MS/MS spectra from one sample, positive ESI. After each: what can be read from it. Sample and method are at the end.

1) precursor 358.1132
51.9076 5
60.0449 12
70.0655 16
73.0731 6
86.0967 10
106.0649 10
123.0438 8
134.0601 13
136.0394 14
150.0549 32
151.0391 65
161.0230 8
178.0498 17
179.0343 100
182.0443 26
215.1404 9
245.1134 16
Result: Composition C15H20NO9+; not identified further. Likely class: Carboxylic acids and derivatives. RT 0.9 min.
Peak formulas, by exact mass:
- m/z 182.0443 C8H8NO4+
- m/z 179.0343 C9H7O4+
- m/z 178.0498 C9H8NO3+
- m/z 161.0230 C9H5O3+
- m/z 151.0391 C8H7O3+
- m/z 150.0549 C8H8NO2+
- m/z 136.0394 C7H6NO2+
- m/z 134.0601 C8H8NO+
- m/z 123.0438 C7H7O2+
- m/z 106.0649 C7H8N+
- m/z 86.0967 C5H12N+
- m/z 70.0655 C4H8N+
- m/z 60.0449 C2H6NO+

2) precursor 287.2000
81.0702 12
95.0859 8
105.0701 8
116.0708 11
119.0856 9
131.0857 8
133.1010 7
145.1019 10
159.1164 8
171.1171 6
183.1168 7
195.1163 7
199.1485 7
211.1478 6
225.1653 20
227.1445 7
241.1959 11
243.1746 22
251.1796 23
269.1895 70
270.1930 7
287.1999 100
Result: Composition C19H27O2+; not identified further. Likely class: Steroids and steroid derivatives. RT 2.3 min.
Peak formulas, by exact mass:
- m/z 287.1999 C19H27O2+ precursor
- m/z 269.1895 C19H25O+ (H2O lost)
- m/z 251.1796 C19H23+ (2 H2O lost)
- m/z 243.1746 C17H23O+ (C2H4O lost)
- m/z 241.1959 C18H25+ (CH2O2 lost)
- m/z 211.1478 C16H19+ (C3H8O2 lost)
- m/z 199.1485 C15H19+ (C4H8O2 lost)
- m/z 183.1168 C14H15+
- m/z 171.1171 C13H15+
- m/z 159.1164 C12H15+
- m/z 145.1019 C11H13+
- m/z 133.1010 C10H13+
- m/z 131.0857 C10H11+
- m/z 119.0856 C9H11+
- m/z 105.0701 C8H9+
- m/z 95.0859 C7H11+
- m/z 81.0702 C6H9+

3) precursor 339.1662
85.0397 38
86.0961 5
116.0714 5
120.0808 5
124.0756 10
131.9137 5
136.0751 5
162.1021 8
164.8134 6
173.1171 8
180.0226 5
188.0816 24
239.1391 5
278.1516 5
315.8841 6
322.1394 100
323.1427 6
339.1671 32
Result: Ion C15H23N4O5+; neutral C15H22N4O5, RDBE 7; structure open. RT 2.3 min.
Peak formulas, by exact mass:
- m/z 339.1671 C15H23N4O5+ precursor
- m/z 322.1394 C15H20N3O5+ (NH3 lost)
- m/z 239.1391 C12H19N2O3+
- m/z 188.0816 C10H10N3O+
- m/z 173.1171 C9H17O3+
- m/z 162.1021 C9H12N3+
- m/z 136.0751 C8H10NO+
- m/z 124.0756 C7H10NO+
- m/z 120.0808 C8H10N+
- m/z 116.0714 C5H10NO2+
- m/z 86.0961 C5H12N+
- m/z 85.0397 C3H5N2O+

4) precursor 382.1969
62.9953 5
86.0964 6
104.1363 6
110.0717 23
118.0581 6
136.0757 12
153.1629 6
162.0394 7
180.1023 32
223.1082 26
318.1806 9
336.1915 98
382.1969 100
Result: Tentative composition C18H28N3O6+. RT 2.4 min.
Peak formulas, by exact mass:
- m/z 382.1969 C18H28N3O6+ precursor
- m/z 336.1915 C17H26N3O4+ (CH2O2 lost)
- m/z 318.1806 C17H24N3O3+ (CH2O2 + H2O lost)
- m/z 223.1082 C11H15N2O3+
- m/z 180.1023 C10H14NO2+
- m/z 162.0394 C5H8NO5+
- m/z 153.1629 C11H21+
- m/z 136.0757 C8H10NO+
- m/z 110.0717 C5H8N3+
- m/z 86.0964 C5H12N+

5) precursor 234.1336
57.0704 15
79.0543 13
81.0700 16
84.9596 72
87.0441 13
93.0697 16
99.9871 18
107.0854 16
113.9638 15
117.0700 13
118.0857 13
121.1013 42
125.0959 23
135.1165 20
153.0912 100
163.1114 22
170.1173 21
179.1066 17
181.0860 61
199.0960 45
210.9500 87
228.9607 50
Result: Composition C10H20NO5+; not identified further. RT 2.6 min.
Peak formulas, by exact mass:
- m/z 199.0960 C10H15O4+ (H2O + NH3 lost)
- m/z 181.0860 C10H13O3+ (2 H2O + NH3 lost)
- m/z 170.1173 C9H16NO2+ (CH2O2 + H2O lost)
- m/z 153.0912 C9H13O2+ (CH7NO3 lost)
- m/z 125.0959 C8H13O+
- m/z 121.1013 C9H13+
- m/z 118.0857 C5H12NO2+
- m/z 117.0700 C9H9+
- m/z 107.0854 C8H11+
- m/z 93.0697 C7H9+
- m/z 87.0441 C4H7O2+
- m/z 81.0700 C6H9+
- m/z 79.0543 C6H7+
- m/z 57.0704 C4H9+

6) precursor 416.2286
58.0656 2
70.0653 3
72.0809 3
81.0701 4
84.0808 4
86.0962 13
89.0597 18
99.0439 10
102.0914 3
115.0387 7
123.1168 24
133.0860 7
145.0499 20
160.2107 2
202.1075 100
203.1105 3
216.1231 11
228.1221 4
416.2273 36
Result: Ion C20H34NO8+, likely [M+H]+ of C20H33NO8; structure open. RT 2.6 min.
Peak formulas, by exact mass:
- m/z 416.2273 C20H34NO8+ precursor
- m/z 216.1231 C10H18NO4+
- m/z 202.1075 C9H16NO4+
- m/z 145.0499 C6H9O4+
- m/z 133.0860 C6H13O3+
- m/z 123.1168 C9H15+
- m/z 115.0387 C5H7O3+
- m/z 99.0439 C5H7O2+
- m/z 89.0597 C4H9O2+
- m/z 86.0962 C5H12N+
- m/z 81.0701 C6H9+
Ranked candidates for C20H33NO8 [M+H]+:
- COC(=O)CCC(=O)OC1CC(C)(C)N(CCOC(=O)CCC(=O)O)C(C)(C)C1 (in silico), p=0.21
- none of these, p=0.79

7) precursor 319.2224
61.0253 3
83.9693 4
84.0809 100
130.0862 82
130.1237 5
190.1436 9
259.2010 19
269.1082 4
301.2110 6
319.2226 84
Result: Ion C15H31N2O5+, likely [M+H]+ of C15H30N2O5; structure open. Likely class: Carboxylic acids and derivatives. RT 1.1 min.
Peak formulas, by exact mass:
- m/z 319.2226 C15H31N2O5+ precursor
- m/z 301.2110 C15H29N2O4+ (H2O lost)
- m/z 259.2010 C13H27N2O3+ (C2H4O2 lost)
- m/z 190.1436 C9H20NO3+
- m/z 130.0862 C6H12NO2+
- m/z 84.0809 C5H10N+

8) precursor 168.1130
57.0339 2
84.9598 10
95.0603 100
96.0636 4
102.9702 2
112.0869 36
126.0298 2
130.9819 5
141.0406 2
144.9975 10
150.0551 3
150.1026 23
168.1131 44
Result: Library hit: CCC(=O)NCCc1c[nH]cn1; C8H13N3O; [M+H]+. RT 0.4 min.
Peak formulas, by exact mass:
- m/z 168.1131 C8H14N3O+ precursor
- m/z 150.1026 C8H12N3+ (H2O lost)
- m/z 112.0869 C5H10N3+ (C3H4O lost)
- m/z 95.0603 C5H7N2+ (C3H7NO lost)
- m/z 57.0339 C3H5O+

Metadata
Organism or sample type: Mus musculus
Acquired on: Q Exactive
Preparation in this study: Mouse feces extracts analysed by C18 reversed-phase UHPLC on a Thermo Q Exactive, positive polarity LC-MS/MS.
Genotype: Fpr1 knockout
Material: feces
Medium: low-fat diet
Title: SEED - Fpr1
